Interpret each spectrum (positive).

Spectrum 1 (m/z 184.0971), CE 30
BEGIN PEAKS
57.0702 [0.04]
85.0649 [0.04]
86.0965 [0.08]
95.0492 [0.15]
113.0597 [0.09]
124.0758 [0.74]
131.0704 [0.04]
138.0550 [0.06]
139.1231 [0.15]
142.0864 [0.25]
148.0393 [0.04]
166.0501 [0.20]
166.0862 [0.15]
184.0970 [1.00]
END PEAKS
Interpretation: Composition C9H14NO3+; not identified further. Estimated probability 1.00. Retention time: 3.3 min.
Assigned peaks: 184.0970: C9H14NO3+ precursor; 166.0862: C9H12NO2+; 142.0864: C7H12NO2+; 138.0550: C7H8NO2+; 131.0704: C6H11O3+; 124.0758: C7H10NO+; 113.0597: C6H9O2+; 95.0492: C6H7O+; 86.0965: C5H12N+; 85.0649: C5H9O+; 57.0702: C4H9+

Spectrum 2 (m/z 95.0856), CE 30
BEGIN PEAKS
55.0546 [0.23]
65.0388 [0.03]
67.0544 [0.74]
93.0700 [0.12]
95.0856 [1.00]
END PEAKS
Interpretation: Composition C7H11+; not identified further. Estimated probability 1.00. Retention time: 3.4 min.
Assigned peaks: 95.0856: C7H11+ precursor; 67.0544: C5H7+; 55.0546: C4H7+

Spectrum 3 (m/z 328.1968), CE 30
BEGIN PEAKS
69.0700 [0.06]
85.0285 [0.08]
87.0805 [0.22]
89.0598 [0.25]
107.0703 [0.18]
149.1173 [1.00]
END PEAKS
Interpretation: Likely formula C13H26O8 ([M+NH4]+, ion C13H30NO8+). Class: Organooxygen compounds. Estimated probability 1.00. Retention time: 3.5 min.
Assigned peaks: 149.1173: C7H17O3+; 107.0703: C4H11O3+; 89.0598: C4H9O2+; 87.0805: C5H11O+; 85.0285: C4H5O2+; 69.0700: C5H9+
Candidates for C13H26O8 [M+NH4]+, with the chance of each: CCCOCCOCCOC1OC(CO)C(O)C(O)C1O (in silico) (11%); something else (89%)

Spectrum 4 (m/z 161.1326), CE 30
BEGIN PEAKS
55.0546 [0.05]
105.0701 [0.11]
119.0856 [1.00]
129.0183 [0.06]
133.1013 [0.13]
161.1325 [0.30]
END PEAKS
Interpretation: Composition C12H17+; not identified further. Estimated probability 1.00. Retention time: 3.5 min.
Assigned peaks: 161.1325: C12H17+ precursor; 133.1013: C10H13+; 119.0856: C9H11+; 105.0701: C8H9+; 55.0546: C4H7+

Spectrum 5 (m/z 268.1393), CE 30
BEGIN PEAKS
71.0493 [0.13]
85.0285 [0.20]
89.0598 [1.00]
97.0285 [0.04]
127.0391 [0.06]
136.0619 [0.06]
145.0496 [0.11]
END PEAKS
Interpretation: Likely formula C10H18O7 ([M+NH4]+, ion C10H22NO7+). Estimated probability 0.99. Retention time: 3.5 min.
Assigned peaks: 145.0496: C6H9O4+; 127.0391: C6H7O3+; 89.0598: C4H9O2+; 85.0285: C4H5O2+; 71.0493: C4H7O+
Candidates for C10H18O7 [M+NH4]+, with the chance of each: CC(=O)CCOC1OC(CO)C(O)C(O)C1O (in silico) (5%); 3,4-epoxybutyl-alpha-glucopyranoside, OCC1OC(OCCC2CO2)C(O)C(O)C1O (4%); CC(=O)C(C)OC1OC(CO)C(O)C(O)C1O (in silico) (3%); something else (88%)

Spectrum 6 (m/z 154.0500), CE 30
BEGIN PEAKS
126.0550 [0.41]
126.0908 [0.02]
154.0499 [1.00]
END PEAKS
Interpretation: Composition C7H8NO3+; not identified further. Class: Pyridines and derivatives. Estimated probability 1.00. Retention time: 3.6 min.
Assigned peaks: 154.0499: C7H8NO3+ precursor; 126.0550: C6H8NO2+

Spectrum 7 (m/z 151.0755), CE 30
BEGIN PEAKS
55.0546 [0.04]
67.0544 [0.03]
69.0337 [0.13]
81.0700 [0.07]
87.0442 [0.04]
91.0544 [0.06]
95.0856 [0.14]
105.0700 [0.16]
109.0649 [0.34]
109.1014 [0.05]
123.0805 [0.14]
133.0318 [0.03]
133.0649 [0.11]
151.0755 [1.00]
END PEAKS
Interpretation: Composition C9H11O2+; not identified further. Estimated probability 1.00. Retention time: 3.6 min.
Assigned peaks: 151.0755: C9H11O2+ precursor; 133.0649: C9H9O+; 123.0805: C8H11O+; 109.0649: C7H9O+; 105.0700: C8H9+; 95.0856: C7H11+; 91.0544: C7H7+; 87.0442: C4H7O2+; 81.0700: C6H9+; 69.0337: C4H5O+; 67.0544: C5H7+; 55.0546: C4H7+

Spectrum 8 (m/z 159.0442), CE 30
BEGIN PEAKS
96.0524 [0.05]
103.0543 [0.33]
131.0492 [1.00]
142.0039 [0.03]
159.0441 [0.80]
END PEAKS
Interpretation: Composition C10H7O2+; not identified further. May be an in-source fragment. Estimated probability 1.00. Retention time: 3.6 min.
Assigned peaks: 159.0441: C10H7O2+ precursor; 131.0492: C9H7O+; 103.0543: C8H7+

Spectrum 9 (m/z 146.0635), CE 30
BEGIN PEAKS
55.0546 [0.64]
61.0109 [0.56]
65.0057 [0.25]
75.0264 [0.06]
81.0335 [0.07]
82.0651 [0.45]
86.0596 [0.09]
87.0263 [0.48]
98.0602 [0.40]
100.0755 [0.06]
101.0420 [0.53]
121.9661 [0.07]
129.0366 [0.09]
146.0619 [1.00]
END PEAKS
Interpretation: Not annotated. Retention time: 3.6 min.

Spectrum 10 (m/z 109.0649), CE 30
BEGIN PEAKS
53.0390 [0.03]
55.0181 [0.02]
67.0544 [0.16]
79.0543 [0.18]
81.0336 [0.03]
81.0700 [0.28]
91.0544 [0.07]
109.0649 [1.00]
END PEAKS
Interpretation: Composition C7H9O+; not identified further. Estimated probability 1.00. Possibly an in-source product of scan 7. Retention time: 3.6 min.
Assigned peaks: 109.0649: C7H9O+ precursor; 91.0544: C7H7+; 81.0700: C6H9+; 81.0336: C5H5O+; 79.0543: C6H7+; 67.0544: C5H7+; 55.0181: C3H3O+; 53.0390: C4H5+

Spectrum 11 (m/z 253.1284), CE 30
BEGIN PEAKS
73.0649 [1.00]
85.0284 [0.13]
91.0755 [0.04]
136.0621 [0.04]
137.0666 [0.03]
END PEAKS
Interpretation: Likely formula C10H20O7 ([M+H]+, ion C10H21O7+). Estimated probability 0.98. Retention time: 3.6 min.
Assigned peaks: 91.0755: C4H11O2+; 85.0284: C4H5O2+; 73.0649: C4H9O+

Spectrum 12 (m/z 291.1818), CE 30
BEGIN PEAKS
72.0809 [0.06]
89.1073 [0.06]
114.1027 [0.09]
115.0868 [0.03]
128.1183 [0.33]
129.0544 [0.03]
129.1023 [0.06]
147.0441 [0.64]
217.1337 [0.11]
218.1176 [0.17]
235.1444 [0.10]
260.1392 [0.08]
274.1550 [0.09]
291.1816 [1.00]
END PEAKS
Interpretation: Likely formula C15H22N4O2 ([M+H]+, ion C15H23N4O2+). Class: Cinnamic acids and derivatives. Estimated probability 0.96. Retention time: 3.6 min.
Assigned peaks: 291.1816: C15H23N4O2+ precursor; 274.1550: C15H20N3O2+; 260.1392: C14H18N3O2+; 235.1444: C13H19N2O2+; 218.1176: C13H16NO2+; 217.1337: C13H17N2O+; 147.0441: C9H7O2+; 129.1023: C6H13N2O+; 128.1183: C6H14N3+; 115.0868: C5H11N2O+; 114.1027: C5H12N3+; 89.1073: C4H13N2+; 72.0809: C4H10N+
Candidates for C15H22N4O2 [M+H]+, with the chance of each: CNC(=N)NCCCCNC(=O)C=Cc1ccc(O)cc1 (in silico) (16%); N=C(N)NCCCCCNC(=O)C=Cc1ccc(O)cc1 (in silico) (3%); something else (81%)

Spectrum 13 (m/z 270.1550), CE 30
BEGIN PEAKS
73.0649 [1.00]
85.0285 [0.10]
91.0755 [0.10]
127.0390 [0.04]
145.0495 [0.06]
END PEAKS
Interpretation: Composition C10H24NO7+; not identified further. Estimated probability 1.00. Retention time: 3.7 min.
Assigned peaks: 145.0495: C6H9O4+; 127.0390: C6H7O3+; 91.0755: C4H11O2+; 85.0285: C4H5O2+; 73.0649: C4H9O+

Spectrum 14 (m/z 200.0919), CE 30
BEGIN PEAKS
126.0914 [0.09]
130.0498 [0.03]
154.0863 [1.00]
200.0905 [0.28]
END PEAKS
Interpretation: Composition C9H14NO4+; not identified further. Class: Carboxylic acids and derivatives. Estimated probability 1.00. Retention time: 3.7 min.
Assigned peaks: 200.0905: C9H14NO4+ precursor; 154.0863: C8H12NO2+; 126.0914: C7H12NO+

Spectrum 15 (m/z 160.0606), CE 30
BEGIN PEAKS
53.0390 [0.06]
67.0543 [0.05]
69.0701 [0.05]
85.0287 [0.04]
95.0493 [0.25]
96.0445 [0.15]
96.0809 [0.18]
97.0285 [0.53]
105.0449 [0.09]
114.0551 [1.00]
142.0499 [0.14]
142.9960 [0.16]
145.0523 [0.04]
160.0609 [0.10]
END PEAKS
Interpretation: Likely formula C6H9NO4 ([M+H]+, ion C6H10NO4+). Estimated probability 0.81. Retention time: 3.7 min.
Assigned peaks: 160.0609: C6H10NO4+ precursor; 142.0499: C6H8NO3+; 114.0551: C5H8NO2+; 97.0285: C5H5O2+; 96.0445: C5H6NO+; 85.0287: C4H5O2+; 69.0701: C5H9+; 67.0543: C5H7+; 53.0390: C4H5+

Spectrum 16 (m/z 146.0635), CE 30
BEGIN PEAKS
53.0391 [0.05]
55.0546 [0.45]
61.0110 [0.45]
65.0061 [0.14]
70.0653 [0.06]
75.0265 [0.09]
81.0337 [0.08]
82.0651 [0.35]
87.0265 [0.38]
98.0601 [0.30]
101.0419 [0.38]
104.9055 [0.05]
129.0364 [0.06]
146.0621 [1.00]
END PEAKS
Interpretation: No confident match or formula. Retention time: 3.7 min.

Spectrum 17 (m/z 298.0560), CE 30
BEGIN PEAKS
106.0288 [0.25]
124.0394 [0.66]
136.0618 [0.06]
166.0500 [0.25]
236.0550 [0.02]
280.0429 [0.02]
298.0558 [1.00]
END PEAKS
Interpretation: Tentative composition C12H12NO8+. Estimated probability 0.83. Retention time: 3.8 min.
Assigned peaks: 298.0558: C12H12NO8+ precursor; 166.0500: C8H8NO3+; 124.0394: C6H6NO2+; 106.0288: C6H4NO+

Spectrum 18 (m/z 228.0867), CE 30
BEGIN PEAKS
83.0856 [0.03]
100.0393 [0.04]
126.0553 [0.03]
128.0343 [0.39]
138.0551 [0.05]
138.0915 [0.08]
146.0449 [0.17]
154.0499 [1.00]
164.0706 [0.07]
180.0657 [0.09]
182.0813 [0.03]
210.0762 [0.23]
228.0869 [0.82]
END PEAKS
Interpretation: Composition C10H14NO5+; not identified further. Estimated probability 0.99. Retention time: 3.8 min.
Assigned peaks: 228.0869: C10H14NO5+ precursor; 210.0762: C10H12NO4+; 180.0657: C9H10NO3+; 164.0706: C9H10NO2+; 154.0499: C7H8NO3+; 146.0449: C5H8NO4+; 138.0915: C8H12NO+; 138.0551: C7H8NO2+; 128.0343: C5H6NO3+

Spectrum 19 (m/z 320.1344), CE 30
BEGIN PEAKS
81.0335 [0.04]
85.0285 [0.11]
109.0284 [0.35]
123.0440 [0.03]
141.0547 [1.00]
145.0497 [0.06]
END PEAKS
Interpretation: Composition C13H22NO8+; not identified further. Class: Organooxygen compounds. Estimated probability 1.00. Retention time: 3.8 min.
Assigned peaks: 145.0497: C6H9O4+; 141.0547: C7H9O3+; 109.0284: C6H5O2+; 85.0285: C4H5O2+

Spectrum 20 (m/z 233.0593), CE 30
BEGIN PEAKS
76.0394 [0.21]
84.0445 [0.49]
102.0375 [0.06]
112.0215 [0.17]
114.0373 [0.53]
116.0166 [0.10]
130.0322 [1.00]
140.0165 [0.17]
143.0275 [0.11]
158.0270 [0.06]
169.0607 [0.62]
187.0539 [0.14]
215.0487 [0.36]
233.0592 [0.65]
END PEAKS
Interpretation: Composition C8H13N2O4S+; not identified further. Class: Carboxylic acids and derivatives. Estimated probability 0.93. Retention time: 3.8 min.
Assigned peaks: 233.0592: C8H13N2O4S+ precursor; 215.0487: C8H11N2O3S+; 187.0539: C7H11N2O2S+; 169.0607: C7H9N2O3+; 158.0270: C6H8NO2S+; 143.0275: C5H7N2OS+; 140.0165: C6H6NOS+; 130.0322: C5H8NOS+; 116.0166: C4H6NOS+; 114.0373: C5H8NS+; 112.0215: C5H6NS+; 102.0375: C4H8NS+; 84.0445: C4H6NO+; 76.0394: C2H6NO2+

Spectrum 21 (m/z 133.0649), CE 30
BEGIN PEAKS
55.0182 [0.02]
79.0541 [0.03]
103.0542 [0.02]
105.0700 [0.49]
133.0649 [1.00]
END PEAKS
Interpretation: Composition C9H9O+; not identified further. May be an in-source fragment. Estimated probability 1.00. Retention time: 3.8 min.
Assigned peaks: 133.0649: C9H9O+ precursor; 105.0700: C8H9+; 79.0541: C6H7+; 55.0182: C3H3O+

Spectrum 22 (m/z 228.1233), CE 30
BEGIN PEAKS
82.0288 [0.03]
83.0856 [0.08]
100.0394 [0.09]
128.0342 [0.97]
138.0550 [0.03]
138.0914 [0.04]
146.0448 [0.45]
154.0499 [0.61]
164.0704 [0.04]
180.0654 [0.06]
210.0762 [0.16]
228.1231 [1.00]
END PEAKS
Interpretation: Composition C11H18NO4+; not identified further. Estimated probability 1.00. Retention time: 3.8 min.
Assigned peaks: 228.1231: C11H18NO4+ precursor; 180.0654: C9H10NO3+; 164.0704: C9H10NO2+; 154.0499: C7H8NO3+; 146.0448: C5H8NO4+; 138.0914: C8H12NO+; 128.0342: C5H6NO3+; 100.0394: C4H6NO2+; 83.0856: C6H11+

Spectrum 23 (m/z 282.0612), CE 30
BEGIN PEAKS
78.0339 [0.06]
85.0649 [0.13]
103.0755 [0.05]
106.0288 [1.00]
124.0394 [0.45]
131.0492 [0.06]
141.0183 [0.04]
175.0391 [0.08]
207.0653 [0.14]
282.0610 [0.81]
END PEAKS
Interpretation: Tentative composition C12H12NO7+. Estimated probability 0.82. Retention time: 3.8 min.
Assigned peaks: 282.0610: C12H12NO7+ precursor; 207.0653: C11H11O4+; 175.0391: C10H7O3+; 141.0183: C6H5O4+; 131.0492: C9H7O+; 124.0394: C6H6NO2+; 106.0288: C6H4NO+; 78.0339: C5H4N+
Candidates for C12H11NO7 [M+H]+, with the chance of each: O=C1OC(C(O)COC(=O)c2cccnc2)C(O)=C1O (17%); O=C1OC(C(O)CO)C(OC(=O)c2cccnc2)=C1O (14%); something else (69%)

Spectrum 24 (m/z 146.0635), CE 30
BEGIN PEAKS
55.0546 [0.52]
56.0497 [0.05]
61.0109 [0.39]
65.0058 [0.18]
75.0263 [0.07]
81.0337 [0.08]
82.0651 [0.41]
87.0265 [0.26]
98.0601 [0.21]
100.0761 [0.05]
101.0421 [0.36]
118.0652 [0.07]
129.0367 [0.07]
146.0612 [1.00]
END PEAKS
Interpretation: No annotation. Retention time: 3.8 min.

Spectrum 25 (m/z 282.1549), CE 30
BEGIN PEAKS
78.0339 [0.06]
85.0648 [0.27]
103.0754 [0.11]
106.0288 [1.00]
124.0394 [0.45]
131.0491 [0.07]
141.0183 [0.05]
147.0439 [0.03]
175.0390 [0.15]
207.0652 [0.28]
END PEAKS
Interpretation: Composition C11H24NO7+; not identified further. Estimated probability 1.00. Retention time: 3.8 min.
Assigned peaks: 141.0183: C6H5O4+; 131.0491: C9H7O+; 103.0754: C5H11O2+; 85.0648: C5H9O+

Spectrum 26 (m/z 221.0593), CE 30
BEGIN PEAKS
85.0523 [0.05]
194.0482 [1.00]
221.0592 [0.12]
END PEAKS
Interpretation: Likely formula C7H12N2O4S ([M+H]+, ion C7H13N2O4S+). Estimated probability 0.98. Retention time: 3.8 min.
Assigned peaks: 221.0592: C7H13N2O4S+ precursor; 194.0482: C6H12NO4S+
Candidates for C7H12N2O4S [M+H]+, with the chance of each: N#CC1COCCN1CCS(=O)(=O)O (in silico) (16%); something else (84%)

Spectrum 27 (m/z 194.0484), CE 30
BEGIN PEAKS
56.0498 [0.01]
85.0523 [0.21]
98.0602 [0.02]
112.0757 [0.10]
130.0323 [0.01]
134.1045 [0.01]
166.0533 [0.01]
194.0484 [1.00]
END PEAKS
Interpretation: Tentative composition C6H12NO4S+. May be an in-source fragment. Estimated probability 0.66. Retention time: 3.8 min.
Assigned peaks: 194.0484: C6H12NO4S+ precursor; 166.0533: C5H12NO3S+; 130.0323: C5H8NOS+; 112.0757: C6H10NO+; 98.0602: C5H8NO+; 56.0498: C3H6N+

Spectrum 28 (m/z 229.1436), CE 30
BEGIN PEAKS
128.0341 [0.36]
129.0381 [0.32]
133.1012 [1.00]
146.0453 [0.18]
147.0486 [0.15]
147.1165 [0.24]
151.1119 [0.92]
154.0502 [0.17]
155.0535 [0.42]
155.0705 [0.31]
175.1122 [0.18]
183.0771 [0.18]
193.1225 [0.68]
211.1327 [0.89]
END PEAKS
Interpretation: Composition C12H21O4+; not identified further. Estimated probability 1.00. Retention time: 3.8 min.
Assigned peaks: 211.1327: C12H19O3+; 193.1225: C12H17O2+; 175.1122: C12H15O+; 155.0705: C8H11O3+; 151.1119: C10H15O+; 147.1165: C11H15+; 133.1012: C10H13+

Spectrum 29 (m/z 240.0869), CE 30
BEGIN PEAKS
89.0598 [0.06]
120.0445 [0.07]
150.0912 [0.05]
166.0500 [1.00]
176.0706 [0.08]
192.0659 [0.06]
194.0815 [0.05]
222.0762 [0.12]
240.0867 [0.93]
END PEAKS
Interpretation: Likely formula C11H13NO5 ([M+H]+, ion C11H14NO5+). Estimated probability 0.96. Retention time: 3.8 min.
Assigned peaks: 240.0867: C11H14NO5+ precursor; 222.0762: C11H12NO4+; 194.0815: C10H12NO3+; 192.0659: C10H10NO3+; 176.0706: C10H10NO2+; 166.0500: C8H8NO3+; 150.0912: C9H12NO+; 120.0445: C7H6NO+; 89.0598: C4H9O2+

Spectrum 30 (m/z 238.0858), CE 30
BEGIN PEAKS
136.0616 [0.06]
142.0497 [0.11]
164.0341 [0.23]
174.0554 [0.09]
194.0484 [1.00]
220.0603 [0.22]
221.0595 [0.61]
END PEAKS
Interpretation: Composition C7H16N3O4S+; not identified further. Another ion of the same compound would help confirm this. Estimated probability 0.97. Retention time: 3.8 min.
Assigned peaks: 221.0595: C7H13N2O4S+; 194.0484: C6H12NO4S+; 142.0497: C6H8NO3+

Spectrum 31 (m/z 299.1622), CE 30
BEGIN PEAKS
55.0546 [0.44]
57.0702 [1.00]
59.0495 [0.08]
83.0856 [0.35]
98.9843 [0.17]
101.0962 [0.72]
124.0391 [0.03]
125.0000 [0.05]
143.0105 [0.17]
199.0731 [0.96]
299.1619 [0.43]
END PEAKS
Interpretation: C12H27O6P, seen as [M+H]+. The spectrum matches Bis(2-butoxyethyl) hydrogen phosphate, CCCCOCCOP(=O)(O)OCCOCCCC (MSI level 2). No standard was run, so an isomer is possible. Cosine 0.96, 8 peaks. Retention time: 3.8 min.
Assigned peaks: 299.1619: C12H28O6P+ precursor; 199.0731: C6H16O5P+; 143.0105: C2H8O5P+; 101.0962: C6H13O+; 98.9843: H4O4P+; 83.0856: C6H11+; 59.0495: C3H7O+; 57.0702: C4H9+; 55.0546: C4H7+

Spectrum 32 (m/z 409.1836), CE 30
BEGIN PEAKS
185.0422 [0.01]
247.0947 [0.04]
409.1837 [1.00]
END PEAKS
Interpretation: Likely formula C19H30O8 ([M+Na]+, ion C19H30NaO8+). Estimated probability 0.97. Retention time: 3.9 min.
Assigned peaks: 409.1837: C19H30NaO8+ precursor; 247.0947: C12H16NaO4+; 185.0422: C6H10NaO5+

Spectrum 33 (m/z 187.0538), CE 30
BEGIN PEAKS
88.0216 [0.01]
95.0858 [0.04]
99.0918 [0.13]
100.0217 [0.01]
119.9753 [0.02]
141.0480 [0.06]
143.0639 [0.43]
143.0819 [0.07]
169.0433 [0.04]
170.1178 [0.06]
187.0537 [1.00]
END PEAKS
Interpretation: Likely formula C7H10N2O2S ([M+H]+, ion C7H11N2O2S+). Estimated probability 0.92. Retention time: 3.9 min.
Assigned peaks: 187.0537: C7H11N2O2S+ precursor; 169.0433: C7H9N2OS+; 143.0819: C6H11N2O2+; 143.0639: C6H11N2S+; 141.0480: C6H9N2S+; 99.0918: C5H11N2+; 95.0858: C7H11+

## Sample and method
Organism: Arabidopsis thaliana
Mass spectrometer: Thermo Q Exactive HF hybrid Orbitrap
Material: plant tissue
Method: HILIC amide, positive mode
Project: Arabidopsis Nit1 knockout metabolomics
Repository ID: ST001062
